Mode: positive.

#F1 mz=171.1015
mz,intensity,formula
51.0256,3,
53.0425,4,
55.0210,6,
55.0574,100,
59.0505,4,
65.0421,4,
67.0564,9,
69.0717,8,
77.0396,8,C6H5+ loss of C3H10O3
79.0546,16,C6H7+ loss of C3H8O3
81.0699,10,C6H9+ loss of C3H6O3
83.0507,4,
83.0860,17,C6H11+ loss of C3H4O3
91.0545,11,C7H7+ loss of C2H8O3
93.0704,2,
97.1008,6,C7H13+ loss of C2H2O3
107.0842,4,
125.0946,4,
Formula only (level 4): ion C9H15O3+; adduct uncertain. Eluted at 13.1 min.

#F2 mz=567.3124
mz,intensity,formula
70.0301,9,
70.0659,14,C4H8N+
86.0968,52,C5H12N+
116.0713,13,C5H10NO2+
171.0797,12,
183.1128,26,C9H15N2O2+
195.0707,11,
195.0831,11,
196.0611,52,
197.1288,32,C10H17N2O2+
200.1429,17,C14H18N+
209.0480,7,
212.0999,12,
213.0860,27,
225.1230,16,C11H17N2O3+
227.0581,6,
228.1327,85,C8H16N6O2+•
229.1210,8,C11H13N6+
230.1132,31,C9H16N3O4+
294.1440,5,
309.1368,6,
310.2076,17,C11H28N5O5+
338.2004,71,C21H26N2O2+•
343.1961,15,
374.1840,5,
379.1098,11,
379.1285,21,C18H21NO8+•
381.2466,5,
407.2303,74,C20H31N4O5+
424.2389,6,C16H34N5O8+
424.2551,26,C20H34N5O5+
452.2550,100,
453.2312,52,
549.1913,8,
549.2657,19,
550.2913,50,C26H40N5O8+ loss of NH3
Likely formula C26H42N6O8 ([M+H]+, ion C26H43N6O8+). Likely class: Polypeptides. Eluted at 13.1 min.

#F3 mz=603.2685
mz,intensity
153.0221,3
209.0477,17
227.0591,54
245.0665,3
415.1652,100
Unassigned. Eluted at 13.1 min.

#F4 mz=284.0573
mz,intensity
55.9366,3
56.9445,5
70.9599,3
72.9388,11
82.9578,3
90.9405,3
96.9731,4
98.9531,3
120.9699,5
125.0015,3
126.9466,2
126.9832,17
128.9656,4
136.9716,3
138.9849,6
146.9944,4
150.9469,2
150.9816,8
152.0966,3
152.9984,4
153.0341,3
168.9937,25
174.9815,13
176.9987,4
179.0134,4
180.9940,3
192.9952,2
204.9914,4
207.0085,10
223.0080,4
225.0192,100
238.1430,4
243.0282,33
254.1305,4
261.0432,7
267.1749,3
Unassigned. Eluted at 13.2 min.

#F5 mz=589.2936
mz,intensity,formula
70.0663,1,C4H8N+
155.0326,1,
155.0434,2,C4H8N2NaO3+
181.0452,1,
217.1403,1,C7H17N6O2+
227.0521,2,
246.1209,2,
329.1308,1,
349.2043,2,
360.1799,4,
377.2158,1,
378.2050,2,
383.1614,2,
401.1893,7,
403.2262,4,
403.2522,1,
415.1510,1,
415.1666,1,
415.1797,2,C15H28N4NaO8+
439.1816,1,
446.2265,3,
474.2267,1,C24H32N3O7+
474.2384,2,C23H32N5O6+
475.2170,13,
492.2162,6,
492.2408,10,C21H35N5NaO7+ loss of C5H7NO
492.2724,3,C25H38N3O7+ loss of CH4N3NaO
571.1925,1,
571.2607,4,
572.2571,3,
587.3791,1,
589.2969,100,precursor
Likely formula C26H42N6O8 ([M+Na]+, ion C26H42N6NaO8+). Likely class: Polypeptides. This ion alone may not settle the call. Eluted at 13.2 min.

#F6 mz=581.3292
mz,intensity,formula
84.0461,5,
86.0975,28,C5H12N+
116.0722,3,
129.0647,12,
195.0749,5,
199.1794,5,
212.1022,12,
223.0695,4,
229.1540,6,C11H21N2O3+
240.0972,47,C10H14N3O4+
325.1878,49,
353.1818,100,C16H25N4O5+
438.2665,39,
466.2669,67,C22H36N5O6+
581.3303,11,precursor
Likely formula C27H44N6O8 ([M+H]+, ion C27H45N6O8+). Likely class: Polypeptides. Eluted at 13.2 min.

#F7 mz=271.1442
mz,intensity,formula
115.0548,5,C9H7+
128.0519,2,
130.0672,2,
140.0488,2,
142.0652,2,
146.0605,6,C9H8NO+
152.0623,2,
154.0642,16,
155.0729,6,
165.0640,3,
167.0716,2,
168.0675,4,
169.0748,9,
170.0582,3,
181.0760,24,C12H9N2+ loss of C4H10O2
182.0851,100,C12H10N2+•
183.0915,15,C12H11N2+ loss of C4H8O2
188.0690,4,
195.0901,2,
225.1385,76,C15H17N2+ loss of CH2O2
271.1443,56,precursor
Likely formula C16H18N2O2 ([M+H]+, ion C16H19N2O2+). Eluted at 13.3 min.

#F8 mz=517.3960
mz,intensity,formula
72.0829,11,
86.0975,14,C5H12N+
144.1019,3,
160.1325,61,C8H18NO2+
185.1620,14,
213.1507,2,
259.1698,6,C17H23O2+
259.2013,100,C13H27N2O3+
277.1878,17,C11H25N4O4+
305.1810,2,
305.1993,2,
499.2407,6,
Composition C26H53N4O6+; not identified further. Likely class: Carboxylic acids and derivatives. Eluted at 13.3 min.

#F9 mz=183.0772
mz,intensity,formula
55.9377,19,
56.9450,31,
62.9640,11,
65.0403,6,
72.9383,9,
77.0398,15,C6H5+
80.9741,57,H2O3P+
80.9854,14,
91.0545,6,
96.9379,9,
97.9687,35,
98.9845,100,H4O4P+ loss of C6H12
100.9335,6,
105.0349,17,
115.0576,33,
127.0136,11,
140.0438,2,
152.0603,2,
154.0638,5,
155.0445,5,
Likely formula C6H15O4P ([M+H]+, ion C6H16O4P+). Likely class: Organic phosphoric acids and derivatives. Eluted at 13.3 min.
Possible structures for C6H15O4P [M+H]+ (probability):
- Triethyl phosphate, CCOP(=O)(OCC)OCC: 29%
- Diisopropylphosphate, CC(C)OP(=O)(O)OC(C)C: 18%
- none of these: 53%

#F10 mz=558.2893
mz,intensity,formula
203.0753,1,
231.0778,1,
248.0982,1,
249.0784,2,C14H9N4O+
249.0916,1,
253.1463,1,
302.1472,4,
329.1509,4,C18H21N2O4+
329.1689,1,
330.1239,1,
330.1686,1,
347.1776,1,
348.1536,11,
350.2193,1,
403.2719,1,
415.2314,8,C20H32N4NaO4+
443.2217,2,
443.2389,1,
461.2368,22,C21H34N4NaO6+ loss of C5H7NO
512.1864,1,
514.2300,1,C23H33N5NaO7+ loss of C3H8
530.2955,1,C25H41N5NaO6+ loss of CO
540.1614,1,
556.5196,1,
558.2869,100,precursor
Likely formula C26H41N5O7 ([M+Na]+, ion C26H41N5NaO7+). Likely class: Polypeptides. Eluted at 13.3 min.
Possible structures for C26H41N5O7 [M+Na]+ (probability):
- CCC(C)C(NC(=O)C(NC(=O)C1CCCN1C(=O)C1CCC(=O)N1)C(C)C)C(=O)N1CCCC1C(=O)O (in silico): 7%
- CC(C)CC(NC(=O)C(NC(=O)C1CCCN1C(=O)C1CCC(=O)N1)C(C)C)C(=O)N1CCCC1C(=O)O (in silico): 4%
- none of these: 89%

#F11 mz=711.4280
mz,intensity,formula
86.0982,18,
129.0681,3,
132.1016,71,C6H14NO2+
197.1270,40,C8H15N5O+•
225.1231,12,C11H17N2O3+
227.1016,2,
310.2079,2,
338.2067,14,C17H28N3O4+
356.2165,100,
711.4301,6,precursor
Composition C34H59N6O10+; not identified further. Eluted at 13.3 min.

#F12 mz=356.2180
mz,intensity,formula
69.0720,8,
84.0452,44,C4H6NO+
86.0972,100,C5H12N+
129.0664,30,C5H9N2O2+
132.1021,43,C6H14NO2+
141.0643,2,
169.1328,6,C9H17N2O+
197.1288,79,C10H17N2O2+
225.1213,6,
227.1023,3,
Composition C17H30N3O5+; not identified further. Eluted at 13.3 min.

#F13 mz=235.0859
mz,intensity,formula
140.0505,5,C10H6N+ loss of C5H5NO
150.0462,3,
151.0524,5,
152.0644,3,
177.0554,4,
178.0673,7,
179.0737,4,
180.0794,3,
203.0676,3,
205.0767,48,C14H9N2+ loss of CH2O
206.0838,100,C14H10N2+•
207.0921,27,C14H11N2+ loss of CO
235.0851,40,precursor
Likely formula C15H10N2O ([M+H]+, ion C15H11N2O+). Eluted at 13.4 min.
Possible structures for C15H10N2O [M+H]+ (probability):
- 1-(furan-3-yl)-9H-pyrido[3,4-b]indole, c1ccc2c(c1)[nH]c1c(-c3ccoc3)nccc12: 8%
- 2,10-dihydropyrrolo[2,3-a]carbazole-3-carbaldehyde, O=CC1=c2ccc3c([nH]c4ccccc43)c2=NC1: 4%
- 1-(furan-2-yl)-9H-pyrido[3,4-b]indole, c1coc(-c2nccc3c2[nH]c2ccccc23)c1: 4%
- none of these: 84%

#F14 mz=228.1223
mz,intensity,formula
55.0558,25,
72.9374,9,
73.0649,5,C4H9O+
83.0487,48,C5H7O+
86.0960,100,C5H12N+
96.0789,2,
97.9680,7,
101.0601,19,C5H9O2+
110.9880,29,
128.1026,23,
132.1009,9,
150.1034,3,
152.0653,3,
155.0681,3,
164.1098,10,
182.1129,29,
182.1253,24,
Composition C11H18NO4+; not identified further. Eluted at 13.4 min.

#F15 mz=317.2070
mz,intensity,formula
55.0576,2,
56.0534,2,
69.0718,14,
70.0651,2,
72.0835,4,
76.0410,11,
86.0972,9,C5H12N+
98.0962,20,C6H12N+
132.1027,3,
144.1016,100,C7H14NO2+
146.1164,4,
199.0987,4,
204.1587,3,
243.1670,3,
299.1514,4,
299.2233,4,
Likely formula C15H28N2O5 ([M+H]+, ion C15H29N2O5+). Likely class: Carboxylic acids and derivatives. Eluted at 13.5 min.

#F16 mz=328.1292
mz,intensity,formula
84.0440,19,C4H6NO+
127.0570,12,
128.0544,18,
129.0641,7,
130.0655,27,C9H8N+
136.0470,6,
143.0738,33,C10H9N+•
144.0800,74,C10H10N+
154.0662,100,C11H8N+
155.0736,16,C11H9N+•
156.0800,20,C11H10N+
164.1199,8,
167.0616,17,C11H7N2+
168.0831,12,
169.0758,28,C11H9N2+
171.0909,100,C11H11N2+
182.0171,7,
182.0599,57,C12H8NO+
184.0773,8,
195.0565,22,C12H7N2O+
196.0636,7,
198.0878,16,C8H12N3O3+
199.0842,14,C9H13NO4+•
205.0745,7,
216.0947,5,
221.0762,7,
230.0970,8,
252.0504,12,
252.0954,6,
264.1078,15,
282.1191,15,
292.1035,22,
293.0899,8,
310.1136,42,
310.1577,9,
328.1296,15,precursor
Likely formula C17H17N3O4 ([M+H]+, ion C17H18N3O4+). Eluted at 13.5 min.

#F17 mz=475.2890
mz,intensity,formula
70.0666,20,
72.0828,4,
86.0952,13,
168.0639,4,
178.0822,2,
191.1101,4,
199.0753,4,
223.1248,5,C15H15N2+
231.0657,3,
263.1378,100,C14H19N2O3+
282.1318,3,
295.1164,3,
325.1274,3,
327.1242,5,
362.1721,7,C18H24N3O5+
383.1754,4,
385.1947,7,
Likely formula C25H38N4O5 ([M+H]+, ion C25H39N4O5+). Likely class: Polypeptides. Eluted at 13.6 min.

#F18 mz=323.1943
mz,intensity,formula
71.0474,7,
86.0958,47,C5H12N+
91.0545,53,C7H7+
107.0645,6,
119.0504,21,C8H7O+
120.0846,3,
136.0765,100,C8H10NO+
138.0899,10,
147.1126,7,C6H15N2O2+
160.1360,26,
161.0929,15,C6H13N2O3+
167.0627,11,
169.0738,15,C8H11NO3+•
195.0693,4,
233.0984,36,
245.1847,9,
305.1870,21,C17H25N2O3+ loss of H2O
323.1986,58,precursor
Likely formula C17H26N2O4 ([M+H]+, ion C17H27N2O4+). Likely class: Carboxylic acids and derivatives. Eluted at 13.6 min.
Possible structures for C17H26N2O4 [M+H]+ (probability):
- CCOC(=O)C(CC(C)C)NC(=O)C(N)Cc1ccc(O)cc1: 16%
- none of these: 84%

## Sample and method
Source given for the study: vinegar
MS platform: Agilent 5977B,  TripleTOF5600
Material: commercial vinegar
Data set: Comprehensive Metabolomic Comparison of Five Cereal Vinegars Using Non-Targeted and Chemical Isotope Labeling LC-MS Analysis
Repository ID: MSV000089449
